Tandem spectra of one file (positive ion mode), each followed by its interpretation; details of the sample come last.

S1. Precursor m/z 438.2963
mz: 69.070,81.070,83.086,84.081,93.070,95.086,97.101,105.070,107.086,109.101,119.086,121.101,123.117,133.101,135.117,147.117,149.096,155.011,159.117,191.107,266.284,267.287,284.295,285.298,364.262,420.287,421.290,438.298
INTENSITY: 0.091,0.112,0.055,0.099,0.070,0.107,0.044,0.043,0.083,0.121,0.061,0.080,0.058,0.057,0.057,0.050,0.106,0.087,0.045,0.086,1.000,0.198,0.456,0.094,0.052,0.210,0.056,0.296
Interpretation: Lipid LPE O-16:1 (C21H44NO6P, [M+H]+); chains and positions are not fixed. Eluted at 312 s.
Peaks: m/z 438.298 C21H45NO6P+ precursor; m/z 420.287 C21H43NO5P+; m/z 364.262 C18H39NO4P+; m/z 284.295 C18H38NO+; m/z 266.284 C18H36N+; m/z 191.107 C12H15O2+; m/z 159.117 C12H15+; m/z 155.011 C3H8O5P+; m/z 149.096 C10H13O+; m/z 147.117 C11H15+; m/z 135.117 C10H15+; m/z 133.101 C10H13+; m/z 123.117 C9H15+; m/z 121.101 C9H13+; m/z 119.086 C9H11+; m/z 109.101 C8H13+; m/z 107.086 C8H11+; m/z 105.070 C8H9+; m/z 97.101 C7H13+; m/z 95.086 C7H11+; m/z 93.070 C7H9+; m/z 84.081 C5H10N+; m/z 83.086 C6H11+; m/z 81.070 C6H9+; m/z 69.070 C5H9+

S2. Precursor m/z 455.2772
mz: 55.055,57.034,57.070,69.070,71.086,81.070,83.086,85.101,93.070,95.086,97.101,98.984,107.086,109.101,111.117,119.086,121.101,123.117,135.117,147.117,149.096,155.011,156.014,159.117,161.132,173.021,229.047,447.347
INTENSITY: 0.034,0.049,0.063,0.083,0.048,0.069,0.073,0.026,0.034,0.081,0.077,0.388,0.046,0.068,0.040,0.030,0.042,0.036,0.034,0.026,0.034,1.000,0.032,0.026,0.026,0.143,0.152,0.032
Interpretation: Likely formula C21H43O8P ([M+H]+, ion C21H44O8P+). Eluted at 313 s.
Peaks: m/z 229.047 C6H14O7P+; m/z 173.021 C3H10O6P+; m/z 155.011 C3H8O5P+; m/z 121.101 C9H13+; m/z 109.101 C8H13+; m/z 107.086 C8H11+; m/z 98.984 H4O4P+; m/z 97.101 C7H13+; m/z 95.086 C7H11+; m/z 83.086 C6H11+; m/z 81.070 C6H9+; m/z 71.086 C5H11+; m/z 69.070 C5H9+; m/z 57.070 C4H9+; m/z 57.034 C3H5O+

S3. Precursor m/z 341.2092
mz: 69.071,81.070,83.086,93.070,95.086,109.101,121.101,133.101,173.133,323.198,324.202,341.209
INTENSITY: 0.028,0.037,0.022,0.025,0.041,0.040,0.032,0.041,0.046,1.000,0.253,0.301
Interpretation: Likely formula C20H30O3 ([M+Na]+, ion C20H30NaO3+). Eluted at 311 s.
Ranked candidates for C20H30O3 [M+Na]+: 12-Hydroxyabietic acid, CC(C)C1=CC2=CCC3C(C)(C(=O)O)CCCC3(C)C2CC1O (0.06); (Ent-7alpha)-7-Hydroxy-8(14),15-pimaradien-19-oic acid, C=CC1(C)C=C2C(O)CC3C(C)(C(=O)O)CCCC3(C)C2CC1 (0.06); none of these (0.88)
Peaks: m/z 341.209 C20H30NaO3+ precursor; m/z 323.198 C20H28NaO2+; m/z 173.133 C13H17+; m/z 133.101 C10H13+; m/z 95.086 C7H11+

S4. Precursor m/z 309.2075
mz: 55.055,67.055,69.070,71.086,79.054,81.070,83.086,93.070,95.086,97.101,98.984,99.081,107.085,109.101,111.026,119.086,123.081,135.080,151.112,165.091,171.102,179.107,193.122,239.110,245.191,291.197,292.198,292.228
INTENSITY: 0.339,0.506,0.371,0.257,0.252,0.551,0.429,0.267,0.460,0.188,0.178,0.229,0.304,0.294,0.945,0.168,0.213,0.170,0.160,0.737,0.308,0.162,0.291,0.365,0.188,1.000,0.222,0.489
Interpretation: Ion formula C18H29O4+; adduct and structure open. Another ion of the same compound would help confirm this. Eluted at 310 s.
Peaks: m/z 291.197 C18H27O3+; m/z 245.191 C17H25O+; m/z 193.122 C12H17O2+; m/z 179.107 C11H15O2+; m/z 171.102 C9H15O3+; m/z 165.091 C10H13O2+; m/z 151.112 C10H15O+; m/z 135.080 C9H11O+; m/z 123.081 C8H11O+; m/z 119.086 C9H11+; m/z 109.101 C8H13+; m/z 107.085 C8H11+; m/z 99.081 C6H11O+; m/z 97.101 C7H13+; m/z 95.086 C7H11+; m/z 93.070 C7H9+; m/z 83.086 C6H11+; m/z 81.070 C6H9+; m/z 79.054 C6H7+; m/z 71.086 C5H11+; m/z 69.070 C5H9+; m/z 67.055 C5H7+; m/z 55.055 C4H7+

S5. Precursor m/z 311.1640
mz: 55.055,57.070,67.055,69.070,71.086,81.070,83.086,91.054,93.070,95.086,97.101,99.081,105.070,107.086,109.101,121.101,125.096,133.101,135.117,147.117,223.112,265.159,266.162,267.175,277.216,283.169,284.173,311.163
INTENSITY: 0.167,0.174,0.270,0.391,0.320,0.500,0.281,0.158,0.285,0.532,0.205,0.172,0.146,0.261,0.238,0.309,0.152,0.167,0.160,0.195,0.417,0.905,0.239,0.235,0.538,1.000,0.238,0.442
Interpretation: Ion formula C20H23O3+; adduct and structure open. Eluted at 313 s.
Peaks: m/z 311.163 C20H23O3+ precursor; m/z 283.169 C19H23O2+; m/z 267.175 C19H23O+; m/z 265.159 C19H21O+; m/z 223.112 C16H15O+; m/z 147.117 C11H15+; m/z 135.117 C10H15+; m/z 133.101 C10H13+; m/z 125.096 C8H13O+; m/z 121.101 C9H13+; m/z 109.101 C8H13+; m/z 107.086 C8H11+; m/z 105.070 C8H9+; m/z 99.081 C6H11O+; m/z 97.101 C7H13+; m/z 95.086 C7H11+; m/z 93.070 C7H9+; m/z 91.054 C7H7+; m/z 83.086 C6H11+; m/z 81.070 C6H9+; m/z 71.086 C5H11+; m/z 69.070 C5H9+; m/z 67.055 C5H7+; m/z 57.070 C4H9+; m/z 55.055 C4H7+

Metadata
Species: Rattus norvegicus
Mass spectrometer: Q Exactive
Material: feces
Title: ONR RatStudy
Repository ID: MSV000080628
